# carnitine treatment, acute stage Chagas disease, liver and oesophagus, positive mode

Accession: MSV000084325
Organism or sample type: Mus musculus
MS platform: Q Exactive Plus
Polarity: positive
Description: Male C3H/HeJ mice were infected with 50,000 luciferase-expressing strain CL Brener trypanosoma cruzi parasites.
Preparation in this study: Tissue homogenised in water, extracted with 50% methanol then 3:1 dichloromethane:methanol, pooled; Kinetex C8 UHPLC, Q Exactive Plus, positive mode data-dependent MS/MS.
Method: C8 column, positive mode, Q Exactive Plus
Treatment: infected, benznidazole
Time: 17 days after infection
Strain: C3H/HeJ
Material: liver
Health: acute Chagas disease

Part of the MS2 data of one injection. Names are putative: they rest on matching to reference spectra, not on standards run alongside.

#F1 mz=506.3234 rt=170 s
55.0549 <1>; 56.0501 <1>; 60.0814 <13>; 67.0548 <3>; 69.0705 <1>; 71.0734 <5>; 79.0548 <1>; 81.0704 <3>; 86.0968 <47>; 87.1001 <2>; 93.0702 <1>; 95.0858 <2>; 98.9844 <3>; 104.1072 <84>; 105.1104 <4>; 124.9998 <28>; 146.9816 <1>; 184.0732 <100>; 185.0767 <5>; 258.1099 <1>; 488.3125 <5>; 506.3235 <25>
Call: LPC 17:2, C25H48NO7P, [M+H]+; lysophosphatidylcholine by its class-specific fragments.
Peaks:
- m/z 506.3235 precursor
- m/z 488.3125 C25H47NO6P+ loss of H2O
- m/z 184.0732 C5H15NO4P+
- m/z 124.9998 C2H6O4P+
- m/z 104.1072 C5H14NO+
- m/z 86.0968 C5H12N+
- m/z 60.0814 C3H10N+

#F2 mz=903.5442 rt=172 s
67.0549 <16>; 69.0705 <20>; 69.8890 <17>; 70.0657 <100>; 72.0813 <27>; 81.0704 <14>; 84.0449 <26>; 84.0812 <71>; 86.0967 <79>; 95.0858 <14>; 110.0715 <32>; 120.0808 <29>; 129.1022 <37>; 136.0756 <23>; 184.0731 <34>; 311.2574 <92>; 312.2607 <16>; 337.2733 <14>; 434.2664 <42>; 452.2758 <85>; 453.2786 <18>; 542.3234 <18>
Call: Ion formula C42H85N2O14P2+; adduct and structure open. Class: Glycerophospholipids. This ion alone may not settle the call. (p = 0.94).
Peaks:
- m/z 434.2664 C21H41NO6P+
- m/z 337.2733 C21H37O3+
- m/z 311.2574 C19H35O3+
- m/z 184.0731 C5H15NO4P+
- m/z 136.0756 C8H10NO+
- m/z 129.1022 C6H13N2O+
- m/z 120.0808 C8H10N+
- m/z 95.0858 C7H11+
- m/z 86.0967 C5H12N+
- m/z 84.0812 C5H10N+
- m/z 84.0449 C4H6NO+
- m/z 81.0704 C6H9+
- m/z 72.0813 C4H10N+
- m/z 70.0657 C4H8N+
- m/z 69.0705 C5H9+
- m/z 67.0549 C5H7+

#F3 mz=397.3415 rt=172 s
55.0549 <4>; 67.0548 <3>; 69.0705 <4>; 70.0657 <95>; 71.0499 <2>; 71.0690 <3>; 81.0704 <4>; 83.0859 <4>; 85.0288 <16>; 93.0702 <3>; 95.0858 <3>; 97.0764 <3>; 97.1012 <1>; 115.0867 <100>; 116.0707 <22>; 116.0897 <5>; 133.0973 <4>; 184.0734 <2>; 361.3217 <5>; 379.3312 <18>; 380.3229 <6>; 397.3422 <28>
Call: C23H45N2O3+; most likely C23H44N2O3 as [M+H]+. No structure assigned. (p = 0.96).
Peaks:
- m/z 397.3422 precursor
- m/z 379.3312 C23H43N2O2+ loss of H2O
- m/z 361.3217 C23H41N2O+ loss of 2 H2O
- m/z 133.0973 C5H13N2O2+
- m/z 116.0707 C5H10NO2+
- m/z 115.0867 C5H11N2O+
- m/z 85.0288 C4H5O2+
- m/z 81.0704 C6H9+
- m/z 70.0657 C4H8N+
- m/z 69.0705 C5H9+
- m/z 55.0549 C4H7+

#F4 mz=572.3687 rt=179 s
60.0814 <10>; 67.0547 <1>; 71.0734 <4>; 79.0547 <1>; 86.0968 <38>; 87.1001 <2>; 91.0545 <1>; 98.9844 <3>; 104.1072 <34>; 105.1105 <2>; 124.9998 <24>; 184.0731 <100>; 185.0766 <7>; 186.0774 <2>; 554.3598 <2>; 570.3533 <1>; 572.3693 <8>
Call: Ion formula C28H56NNaO7P+; adduct and structure open. Class: Glycerophospholipids. This ion alone may not settle the call. (p = 0.95).
Peaks:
- m/z 572.3693 precursor
- m/z 104.1072 C5H14NO+
- m/z 86.0968 C5H12N+
- m/z 60.0814 C3H10N+

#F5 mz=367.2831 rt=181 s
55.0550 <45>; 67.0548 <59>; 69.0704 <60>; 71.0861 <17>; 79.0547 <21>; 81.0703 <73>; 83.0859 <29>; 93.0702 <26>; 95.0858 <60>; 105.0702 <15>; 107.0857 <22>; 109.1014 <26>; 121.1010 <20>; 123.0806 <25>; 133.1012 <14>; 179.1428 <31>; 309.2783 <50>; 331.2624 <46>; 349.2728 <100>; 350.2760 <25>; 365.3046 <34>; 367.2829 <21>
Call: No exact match. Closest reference: FA 18:2;O ([M+H-H2O]+ 279.2319), shifted by +88.0524 (+C4H8O2). That gives C22H39O4+. The formula is firmer than the structure.
Peaks:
- m/z 367.2829 precursor
- m/z 349.2728 C22H37O3+ loss of H2O
- m/z 331.2624 C22H35O2+ loss of 2 H2O
- m/z 133.1012 C10H13+
- m/z 121.1010 C9H13+
- m/z 109.1014 C8H13+
- m/z 107.0857 C8H11+
- m/z 105.0702 C8H9+
- m/z 95.0858 C7H11+
- m/z 93.0702 C7H9+
- m/z 83.0859 C6H11+
- m/z 81.0703 C6H9+
- m/z 79.0547 C6H7+
- m/z 71.0861 C5H11+
- m/z 69.0704 C5H9+
- m/z 67.0548 C5H7+
- m/z 55.0550 C4H7+

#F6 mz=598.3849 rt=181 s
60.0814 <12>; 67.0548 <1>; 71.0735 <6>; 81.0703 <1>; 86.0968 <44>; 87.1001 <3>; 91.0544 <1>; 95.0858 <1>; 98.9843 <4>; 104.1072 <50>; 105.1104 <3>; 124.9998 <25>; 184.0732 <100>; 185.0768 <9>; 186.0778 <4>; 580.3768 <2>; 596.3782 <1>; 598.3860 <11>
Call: Fragments are those of a lysophosphatidylcholine. Mass fits LPC 24:5, C32H56NO7P, as [M+H]+.
Peaks:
- m/z 598.3860 precursor
- m/z 184.0732 C5H15NO4P+
- m/z 124.9998 C2H6O4P+
- m/z 104.1072 C5H14NO+
- m/z 98.9843 H4O4P+
- m/z 86.0968 C5H12N+
- m/z 60.0814 C3H10N+

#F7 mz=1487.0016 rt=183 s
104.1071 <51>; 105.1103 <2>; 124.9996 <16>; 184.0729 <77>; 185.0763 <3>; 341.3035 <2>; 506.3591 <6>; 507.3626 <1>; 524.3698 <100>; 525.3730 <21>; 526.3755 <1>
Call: No annotation.

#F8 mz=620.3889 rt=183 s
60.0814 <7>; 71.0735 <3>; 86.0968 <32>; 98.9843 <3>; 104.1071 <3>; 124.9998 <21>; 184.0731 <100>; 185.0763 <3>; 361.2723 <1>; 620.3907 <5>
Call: Ion formula C31H59NO9P+; adduct and structure open. (p = 0.99).
Peaks:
- m/z 620.3907 precursor
- m/z 184.0731 C5H15NO4P+
- m/z 124.9998 C2H6O4P+
- m/z 86.0968 C5H12N+
- m/z 60.0814 C3H10N+

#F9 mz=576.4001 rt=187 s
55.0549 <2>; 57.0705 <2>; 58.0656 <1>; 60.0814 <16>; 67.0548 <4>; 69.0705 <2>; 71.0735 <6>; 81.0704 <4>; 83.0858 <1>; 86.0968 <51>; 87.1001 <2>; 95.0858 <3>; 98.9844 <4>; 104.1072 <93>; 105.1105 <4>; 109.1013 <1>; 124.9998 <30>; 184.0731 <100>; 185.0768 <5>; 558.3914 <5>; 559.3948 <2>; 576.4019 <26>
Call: Level 3: LPC 22:2 | C30H58NO7P | [M+H]+.
Peaks:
- m/z 576.4019 precursor
- m/z 558.3914 C30H57NO6P+ loss of H2O
- m/z 184.0731 C5H15NO4P+
- m/z 124.9998 C2H6O4P+
- m/z 104.1072 C5H14NO+
- m/z 98.9844 H4O4P+
- m/z 86.0968 C5H12N+
- m/z 67.0548 C5H7+
- m/z 60.0814 C3H10N+

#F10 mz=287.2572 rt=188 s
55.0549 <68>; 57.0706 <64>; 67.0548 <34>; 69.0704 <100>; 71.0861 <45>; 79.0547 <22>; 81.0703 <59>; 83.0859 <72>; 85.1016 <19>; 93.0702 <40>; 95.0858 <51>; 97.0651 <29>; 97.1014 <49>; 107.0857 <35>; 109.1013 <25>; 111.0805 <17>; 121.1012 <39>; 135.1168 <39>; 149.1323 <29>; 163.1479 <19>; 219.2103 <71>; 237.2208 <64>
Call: C17H35O3+; most likely C17H34O3 as [M+H]+. No structure assigned. (p = 0.99).
Peaks:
- m/z 237.2208 C16H29O+ loss of CH6O2
- m/z 219.2103 C16H27+ loss of CH8O3
- m/z 149.1323 C11H17+
- m/z 135.1168 C10H15+
- m/z 121.1012 C9H13+
- m/z 111.0805 C7H11O+
- m/z 109.1013 C8H13+
- m/z 107.0857 C8H11+
- m/z 97.1014 C7H13+
- m/z 97.0651 C6H9O+
- m/z 95.0858 C7H11+
- m/z 93.0702 C7H9+
- m/z 85.1016 C6H13+
- m/z 83.0859 C6H11+
- m/z 81.0703 C6H9+
- m/z 79.0547 C6H7+
- m/z 71.0861 C5H11+
- m/z 69.0704 C5H9+
- m/z 67.0548 C5H7+
- m/z 57.0706 C4H9+
- m/z 55.0549 C4H7+
Ranked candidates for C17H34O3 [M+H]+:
- 5% methyl 10-hydroxyhexadecanoate, CCCCCCC(O)CCCCCCCCC(=O)OC
- 5% methyl 9-hydroxyhexadecanoate, CCCCCCCC(O)CCCCCCCC(=O)OC
- 4% Methyl 16-hydroxyhexadecanoate, COC(=O)CCCCCCCCCCCCCCCO
- 3% methyl 8-hydroxyhexadecanoate, CCCCCCCCC(O)CCCCCCC(=O)OC
- 3% methyl 7-hydroxyhexadecanoate, CCCCCCCCCC(O)CCCCCC(=O)OC
- 80% something else

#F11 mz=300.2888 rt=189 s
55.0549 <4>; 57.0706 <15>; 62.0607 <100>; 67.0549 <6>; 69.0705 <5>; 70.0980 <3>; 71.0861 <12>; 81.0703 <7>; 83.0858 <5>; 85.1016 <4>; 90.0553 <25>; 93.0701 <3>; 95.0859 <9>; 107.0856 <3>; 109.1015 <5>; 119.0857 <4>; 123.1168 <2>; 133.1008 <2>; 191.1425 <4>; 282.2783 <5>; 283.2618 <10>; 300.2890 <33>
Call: Putatively Palmitoylethanolamide (C18H37NO2, [M+H]+): CCCCCCCCCCCCCCCC(=O)NCCO Shorthand NAE 16:0. The spectrum does not place double bonds or branches.
Peaks:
- m/z 300.2890 precursor
- m/z 282.2783 C18H36NO+ loss of H2O
- m/z 123.1168 C9H15+
- m/z 109.1015 C8H13+
- m/z 95.0859 C7H11+
- m/z 85.1016 C6H13+
- m/z 83.0858 C6H11+
- m/z 81.0703 C6H9+
- m/z 71.0861 C5H11+
- m/z 69.0705 C5H9+
- m/z 67.0549 C5H7+
- m/z 62.0607 C2H8NO+
- m/z 57.0706 C4H9+
- m/z 55.0549 C4H7+

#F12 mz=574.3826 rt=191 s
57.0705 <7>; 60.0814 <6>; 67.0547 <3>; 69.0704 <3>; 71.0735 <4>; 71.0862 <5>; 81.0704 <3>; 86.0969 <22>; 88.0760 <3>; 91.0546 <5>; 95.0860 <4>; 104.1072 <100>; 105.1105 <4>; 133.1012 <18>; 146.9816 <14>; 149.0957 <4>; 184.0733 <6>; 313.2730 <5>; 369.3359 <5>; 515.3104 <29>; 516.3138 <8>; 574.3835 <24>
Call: C28H58NNaO7P+; most likely C28H58NO7P as [M+Na]+. No structure assigned. (p = 0.96).
Peaks:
- m/z 574.3835 precursor
- m/z 515.3104 C25H49NaO7P+ loss of C3H9N
- m/z 369.3359 C23H45O3+
- m/z 313.2730 C19H37O3+
- m/z 149.0957 C10H13O+
- m/z 146.9816 C2H5NaO4P+
- m/z 133.1012 C10H13+
- m/z 104.1072 C5H14NO+
- m/z 91.0546 C7H7+
- m/z 86.0969 C5H12N+
- m/z 71.0862 C5H11+
- m/z 60.0814 C3H10N+
- m/z 57.0705 C4H9+

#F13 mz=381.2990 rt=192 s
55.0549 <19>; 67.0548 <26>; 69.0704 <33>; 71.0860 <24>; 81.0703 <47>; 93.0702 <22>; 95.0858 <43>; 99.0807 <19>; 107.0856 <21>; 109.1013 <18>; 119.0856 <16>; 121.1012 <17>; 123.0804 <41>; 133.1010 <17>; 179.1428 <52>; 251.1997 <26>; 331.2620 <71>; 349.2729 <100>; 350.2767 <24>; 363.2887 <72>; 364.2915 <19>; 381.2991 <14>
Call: Ion formula C23H41O4+; adduct and structure open. (p = 0.99).
Peaks:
- m/z 381.2991 precursor
- m/z 363.2887 C23H39O3+ loss of H2O
- m/z 349.2729 C22H37O3+ loss of CH4O
- m/z 331.2620 C22H35O2+ loss of CH6O2
- m/z 251.1997 C16H27O2+
- m/z 179.1428 C12H19O+
- m/z 133.1010 C10H13+
- m/z 123.0804 C8H11O+
- m/z 121.1012 C9H13+
- m/z 119.0856 C9H11+
- m/z 109.1013 C8H13+
- m/z 107.0856 C8H11+
- m/z 99.0807 C6H11O+
- m/z 95.0858 C7H11+
- m/z 93.0702 C7H9+
- m/z 81.0703 C6H9+
- m/z 71.0860 C5H11+
- m/z 69.0704 C5H9+
- m/z 67.0548 C5H7+
- m/z 55.0549 C4H7+

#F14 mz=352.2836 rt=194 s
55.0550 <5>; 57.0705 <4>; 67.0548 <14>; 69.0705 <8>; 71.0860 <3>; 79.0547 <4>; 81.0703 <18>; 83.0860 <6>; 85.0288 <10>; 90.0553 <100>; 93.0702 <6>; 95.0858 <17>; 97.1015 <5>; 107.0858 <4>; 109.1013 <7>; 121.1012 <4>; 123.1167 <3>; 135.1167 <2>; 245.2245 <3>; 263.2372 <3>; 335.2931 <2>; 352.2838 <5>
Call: [M+H]+ of FA 18:2 amide of alanine, C21H37NO3; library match, given at the level the spectrum supports.
Peaks:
- m/z 352.2838 precursor
- m/z 263.2372 C18H31O+ loss of C3H7NO2
- m/z 135.1167 C10H15+
- m/z 123.1167 C9H15+
- m/z 121.1012 C9H13+
- m/z 109.1013 C8H13+
- m/z 107.0858 C8H11+
- m/z 97.1015 C7H13+
- m/z 95.0858 C7H11+
- m/z 93.0702 C7H9+
- m/z 90.0553 C3H8NO2+
- m/z 83.0860 C6H11+
- m/z 81.0703 C6H9+
- m/z 79.0547 C6H7+
- m/z 71.0860 C5H11+
- m/z 69.0705 C5H9+
- m/z 67.0548 C5H7+
- m/z 57.0705 C4H9+
- m/z 55.0550 C4H7+

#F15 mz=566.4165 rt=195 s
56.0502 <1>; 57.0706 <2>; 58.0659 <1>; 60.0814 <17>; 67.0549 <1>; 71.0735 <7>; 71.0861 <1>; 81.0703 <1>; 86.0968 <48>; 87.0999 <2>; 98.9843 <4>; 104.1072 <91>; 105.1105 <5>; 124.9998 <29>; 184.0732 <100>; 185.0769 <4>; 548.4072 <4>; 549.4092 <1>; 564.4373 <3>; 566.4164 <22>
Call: lysophosphatidylcholine; LPC 21:0; C29H60NO7P; [M+H]+.
Peaks:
- m/z 566.4164 precursor
- m/z 184.0732 C5H15NO4P+
- m/z 124.9998 C2H6O4P+
- m/z 104.1072 C5H14NO+
- m/z 86.0968 C5H12N+
- m/z 60.0814 C3H10N+

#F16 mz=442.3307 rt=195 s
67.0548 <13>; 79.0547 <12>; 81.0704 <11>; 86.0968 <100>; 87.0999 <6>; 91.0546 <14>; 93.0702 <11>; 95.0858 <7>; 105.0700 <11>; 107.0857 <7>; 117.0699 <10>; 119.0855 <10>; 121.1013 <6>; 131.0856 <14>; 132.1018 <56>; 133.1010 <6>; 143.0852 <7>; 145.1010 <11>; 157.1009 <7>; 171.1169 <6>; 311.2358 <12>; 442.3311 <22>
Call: C28H44NO3+; most likely C28H43NO3 as [M+H]+. No structure assigned. (p = 0.94).
Peaks:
- m/z 442.3311 precursor
- m/z 171.1169 C13H15+
- m/z 157.1009 C12H13+
- m/z 145.1010 C11H13+
- m/z 143.0852 C11H11+
- m/z 133.1010 C10H13+
- m/z 132.1018 C6H14NO2+
- m/z 131.0856 C10H11+
- m/z 121.1013 C9H13+
- m/z 119.0855 C9H11+
- m/z 117.0699 C9H9+
- m/z 107.0857 C8H11+
- m/z 105.0700 C8H9+
- m/z 95.0858 C7H11+
- m/z 93.0702 C7H9+
- m/z 91.0546 C7H7+
- m/z 86.0968 C5H12N+
- m/z 81.0704 C6H9+
- m/z 79.0547 C6H7+
- m/z 67.0548 C5H7+

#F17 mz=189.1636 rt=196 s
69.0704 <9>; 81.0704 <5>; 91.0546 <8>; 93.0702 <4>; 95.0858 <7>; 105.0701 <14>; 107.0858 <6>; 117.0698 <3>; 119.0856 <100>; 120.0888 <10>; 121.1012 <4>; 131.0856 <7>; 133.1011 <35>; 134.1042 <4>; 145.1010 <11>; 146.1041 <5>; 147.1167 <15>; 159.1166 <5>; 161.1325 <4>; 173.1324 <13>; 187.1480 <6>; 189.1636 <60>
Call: Ion formula C14H21+; adduct and structure open. (p = 1.00).
Peaks:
- m/z 189.1636 precursor
- m/z 173.1324 C13H17+ loss of CH4
- m/z 161.1325 C12H17+ loss of C2H4
- m/z 159.1166 C12H15+ loss of C2H6
- m/z 147.1167 C11H15+ loss of C3H6
- m/z 145.1010 C11H13+ loss of C3H8
- m/z 133.1011 C10H13+ loss of C4H8
- m/z 131.0856 C10H11+ loss of C4H10
- m/z 121.1012 C9H13+ loss of C5H8
- m/z 119.0856 C9H11+ loss of C5H10
- m/z 107.0858 C8H11+ loss of C6H10
- m/z 105.0701 C8H9+ loss of C6H12
- m/z 95.0858 C7H11+ loss of C7H10
- m/z 93.0702 C7H9+ loss of C7H12
- m/z 91.0546 C7H7+ loss of C7H14
- m/z 81.0704 C6H9+
- m/z 69.0704 C5H9+

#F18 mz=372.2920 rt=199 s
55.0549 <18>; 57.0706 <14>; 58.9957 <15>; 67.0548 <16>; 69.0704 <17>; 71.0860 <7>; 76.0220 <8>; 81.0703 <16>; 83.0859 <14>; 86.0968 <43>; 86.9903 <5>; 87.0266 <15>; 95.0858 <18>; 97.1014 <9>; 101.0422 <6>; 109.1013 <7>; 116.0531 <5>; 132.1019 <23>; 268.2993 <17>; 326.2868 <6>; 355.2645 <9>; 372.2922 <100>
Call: Formula C21H41NO2S ([M+H]+), rings plus double bonds: 2. No structure assigned.
Peaks:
- m/z 372.2922 precursor
- m/z 326.2868 C20H40NS+ loss of CH2O2
- m/z 268.2993 C18H38N+
- m/z 132.1019 C6H14NO2+
- m/z 116.0531 C5H10NS+
- m/z 109.1013 C8H13+
- m/z 101.0422 C5H9S+
- m/z 97.1014 C7H13+
- m/z 95.0858 C7H11+
- m/z 87.0266 C4H7S+
- m/z 86.9903 C3H3OS+
- m/z 86.0968 C5H12N+
- m/z 83.0859 C6H11+
- m/z 81.0703 C6H9+
- m/z 76.0220 C2H6NS+
- m/z 71.0860 C5H11+
- m/z 69.0704 C5H9+
- m/z 67.0548 C5H7+
- m/z 58.9957 C2H3S+
- m/z 57.0706 C4H9+
- m/z 55.0549 C4H7+

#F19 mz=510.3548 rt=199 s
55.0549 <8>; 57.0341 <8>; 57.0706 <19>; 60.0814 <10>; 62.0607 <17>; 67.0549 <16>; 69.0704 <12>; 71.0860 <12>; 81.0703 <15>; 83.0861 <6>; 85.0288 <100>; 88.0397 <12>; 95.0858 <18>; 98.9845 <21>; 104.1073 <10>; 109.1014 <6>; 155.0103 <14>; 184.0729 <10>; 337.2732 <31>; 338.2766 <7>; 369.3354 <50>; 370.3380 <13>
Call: Ion formula C25H53NO7P+; adduct and structure open. (p = 0.99).
Peaks:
- m/z 369.3354 C23H45O3+
- m/z 184.0729 C5H15NO4P+
- m/z 155.0103 C3H8O5P+
- m/z 109.1014 C8H13+
- m/z 104.1073 C5H14NO+
- m/z 98.9845 H4O4P+
- m/z 95.0858 C7H11+
- m/z 88.0397 C3H6NO2+
- m/z 85.0288 C4H5O2+
- m/z 83.0861 C6H11+
- m/z 81.0703 C6H9+
- m/z 71.0860 C5H11+
- m/z 69.0704 C5H9+
- m/z 67.0549 C5H7+
- m/z 62.0607 C2H8NO+
- m/z 60.0814 C3H10N+
- m/z 57.0706 C4H9+
- m/z 57.0341 C3H5O+
- m/z 55.0549 C4H7+

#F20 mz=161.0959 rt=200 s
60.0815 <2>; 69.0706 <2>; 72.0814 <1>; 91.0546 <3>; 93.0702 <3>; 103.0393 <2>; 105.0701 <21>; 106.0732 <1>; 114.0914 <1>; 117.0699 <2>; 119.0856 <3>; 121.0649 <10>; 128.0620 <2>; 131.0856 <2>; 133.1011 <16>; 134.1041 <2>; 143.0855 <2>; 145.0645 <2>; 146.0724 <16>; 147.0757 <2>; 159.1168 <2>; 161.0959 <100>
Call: Ion formula C11H13O+; adduct and structure open. (p = 1.00).
Peaks:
- m/z 161.0959 precursor
- m/z 146.0724 C10H10O+•
- m/z 145.0645 C10H9O+ loss of CH4
- m/z 143.0855 C11H11+ loss of H2O
- m/z 133.1011 C10H13+ loss of CO
- m/z 131.0856 C10H11+ loss of CH2O
- m/z 128.0620 C10H8+•
- m/z 121.0649 C8H9O+ loss of C3H4
- m/z 119.0856 C9H11+ loss of C2H2O
- m/z 117.0699 C9H9+ loss of C2H4O
- m/z 105.0701 C8H9+ loss of C3H4O
- m/z 93.0702 C7H9+ loss of C4H4O
- m/z 91.0546 C7H7+ loss of C4H6O
- m/z 69.0706 C5H9+ loss of C6H4O
Ranked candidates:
- 4% 2,8-dimethyl-3,4-dihydro-2H-chromen-4-ol, Cc1cccc2c1OC(C)CC2O as [M+H-H2O]+
- 3% 2,6-dimethyl-2H-chromene, Cc1ccc2c(c1)C=CC(C)O2 as [M+H]+
- 3% 2,7-dimethyl-2H-chromene, Cc1ccc2c(c1)OC(C)C=C2 as [M+H]+
- 3% Cc1ccc2c(c1)C(O)C(C)CO2 as [M+H-H2O]+ (in silico)
- 87% something else

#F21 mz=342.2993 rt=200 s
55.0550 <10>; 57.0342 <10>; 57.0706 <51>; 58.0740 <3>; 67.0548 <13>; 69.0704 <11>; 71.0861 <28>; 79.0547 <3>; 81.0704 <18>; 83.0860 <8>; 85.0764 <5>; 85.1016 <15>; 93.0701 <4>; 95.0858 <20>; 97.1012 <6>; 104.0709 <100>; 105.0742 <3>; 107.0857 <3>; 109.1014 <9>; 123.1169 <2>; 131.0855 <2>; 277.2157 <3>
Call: Level 3: related to the [M+H]+ ion of C16-HSL, CCCCCCCCCCCCCCCC(=O)NC1CCOC1=O, with +H2 (+2.0157 Da). Formula C20H39NO3, [M+H]+. Suggests two more hydrogens (a reduced form). The formula is firmer than the structure.
Peaks:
- m/z 123.1169 C9H15+
- m/z 109.1014 C8H13+
- m/z 104.0709 C4H10NO2+
- m/z 97.1012 C7H13+
- m/z 95.0858 C7H11+
- m/z 85.1016 C6H13+
- m/z 83.0860 C6H11+
- m/z 81.0704 C6H9+
- m/z 71.0861 C5H11+
- m/z 69.0704 C5H9+
- m/z 67.0548 C5H7+
- m/z 57.0706 C4H9+
- m/z 55.0550 C4H7+

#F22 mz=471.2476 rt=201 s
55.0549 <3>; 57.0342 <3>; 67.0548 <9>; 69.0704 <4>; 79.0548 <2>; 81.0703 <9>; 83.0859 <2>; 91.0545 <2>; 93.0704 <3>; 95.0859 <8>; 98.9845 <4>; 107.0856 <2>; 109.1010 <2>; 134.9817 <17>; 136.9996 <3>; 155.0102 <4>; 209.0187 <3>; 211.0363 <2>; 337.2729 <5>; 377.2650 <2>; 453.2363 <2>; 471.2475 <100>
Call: C22H41NaO7P+; most likely C22H41O7P as [M+Na]+. No structure assigned. (p = 0.92).
Peaks:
- m/z 471.2475 precursor
- m/z 453.2363 C22H39NaO6P+ loss of H2O
- m/z 377.2650 C21H38NaO4+ loss of CH3O3P
- m/z 209.0187 C4H11NaO6P+
- m/z 134.9817 CH5NaO4P+
- m/z 109.1010 C8H13+
- m/z 107.0856 C8H11+
- m/z 95.0859 C7H11+
- m/z 93.0704 C7H9+
- m/z 91.0545 C7H7+
- m/z 83.0859 C6H11+
- m/z 81.0703 C6H9+
- m/z 79.0548 C6H7+
- m/z 69.0704 C5H9+
- m/z 67.0548 C5H7+
- m/z 57.0342 C3H5O+
- m/z 55.0549 C4H7+
Ranked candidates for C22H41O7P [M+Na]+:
- 43% CCCCCC=CCC=CCCCCCCCC(=O)OCC(O)COP(=O)(O)OC
- 5% CCCCCC=CCC=CCCCCCCCC(=O)OC(CO)COP(=O)(O)OC (in silico)
- 52% something else

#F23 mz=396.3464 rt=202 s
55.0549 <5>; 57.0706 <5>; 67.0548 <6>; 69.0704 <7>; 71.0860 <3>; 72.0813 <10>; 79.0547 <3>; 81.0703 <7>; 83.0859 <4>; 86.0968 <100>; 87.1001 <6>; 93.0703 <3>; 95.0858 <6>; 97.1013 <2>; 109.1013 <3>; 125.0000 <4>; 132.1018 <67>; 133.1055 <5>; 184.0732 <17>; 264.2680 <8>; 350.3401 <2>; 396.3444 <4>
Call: C24H46NO3+; most likely C24H45NO3 as [M+H]+. No structure assigned. (p = 0.94).
Peaks:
- m/z 396.3444 precursor
- m/z 264.2680 C18H34N+
- m/z 132.1018 C6H14NO2+
- m/z 95.0858 C7H11+
- m/z 86.0968 C5H12N+
- m/z 83.0859 C6H11+
- m/z 81.0703 C6H9+
- m/z 72.0813 C4H10N+
- m/z 69.0704 C5H9+
- m/z 67.0548 C5H7+
- m/z 57.0706 C4H9+
- m/z 55.0549 C4H7+

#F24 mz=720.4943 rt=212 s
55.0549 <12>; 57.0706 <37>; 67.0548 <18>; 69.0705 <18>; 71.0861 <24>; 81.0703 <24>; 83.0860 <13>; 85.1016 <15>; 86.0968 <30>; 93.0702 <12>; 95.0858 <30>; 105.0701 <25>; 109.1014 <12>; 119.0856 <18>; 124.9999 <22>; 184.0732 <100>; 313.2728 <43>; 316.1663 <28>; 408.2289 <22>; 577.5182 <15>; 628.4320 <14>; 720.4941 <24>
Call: Ion formula probably C41H71NO7P+. This ion alone may not settle the call. (p = 0.78).
Peaks:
- m/z 720.4941 precursor
- m/z 628.4320 C34H63NO7P+ loss of C7H8
- m/z 577.5182 C37H69O4+
- m/z 408.2289 C22H35NO4P+
- m/z 316.1663 C15H27NO4P+
- m/z 313.2728 C19H37O3+
- m/z 184.0732 C5H15NO4P+
- m/z 124.9999 C2H6O4P+
- m/z 119.0856 C9H11+
- m/z 109.1014 C8H13+
- m/z 105.0701 C8H9+
- m/z 95.0858 C7H11+
- m/z 93.0702 C7H9+
- m/z 86.0968 C5H12N+
- m/z 85.1016 C6H13+
- m/z 83.0860 C6H11+
- m/z 81.0703 C6H9+
- m/z 71.0861 C5H11+
- m/z 69.0705 C5H9+
- m/z 67.0548 C5H7+
- m/z 57.0706 C4H9+
- m/z 55.0549 C4H7+

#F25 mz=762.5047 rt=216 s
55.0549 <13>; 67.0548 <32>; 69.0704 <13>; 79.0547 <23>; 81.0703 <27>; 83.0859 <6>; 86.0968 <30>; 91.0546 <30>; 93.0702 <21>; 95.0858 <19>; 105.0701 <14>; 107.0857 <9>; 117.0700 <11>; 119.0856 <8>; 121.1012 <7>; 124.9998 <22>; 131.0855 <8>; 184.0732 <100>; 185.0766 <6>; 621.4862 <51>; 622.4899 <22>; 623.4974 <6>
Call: Ion formula C41H74NNaO8P+; adduct and structure open. This ion alone may not settle the call. (p = 0.96).
Peaks:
- m/z 621.4862 C39H66NaO4+
- m/z 131.0855 C10H11+
- m/z 121.1012 C9H13+
- m/z 119.0856 C9H11+
- m/z 117.0700 C9H9+
- m/z 107.0857 C8H11+
- m/z 105.0701 C8H9+
- m/z 95.0858 C7H11+
- m/z 93.0702 C7H9+
- m/z 91.0546 C7H7+
- m/z 86.0968 C5H12N+
- m/z 83.0859 C6H11+
- m/z 81.0703 C6H9+
- m/z 79.0547 C6H7+
- m/z 69.0704 C5H9+
- m/z 67.0548 C5H7+
- m/z 55.0549 C4H7+
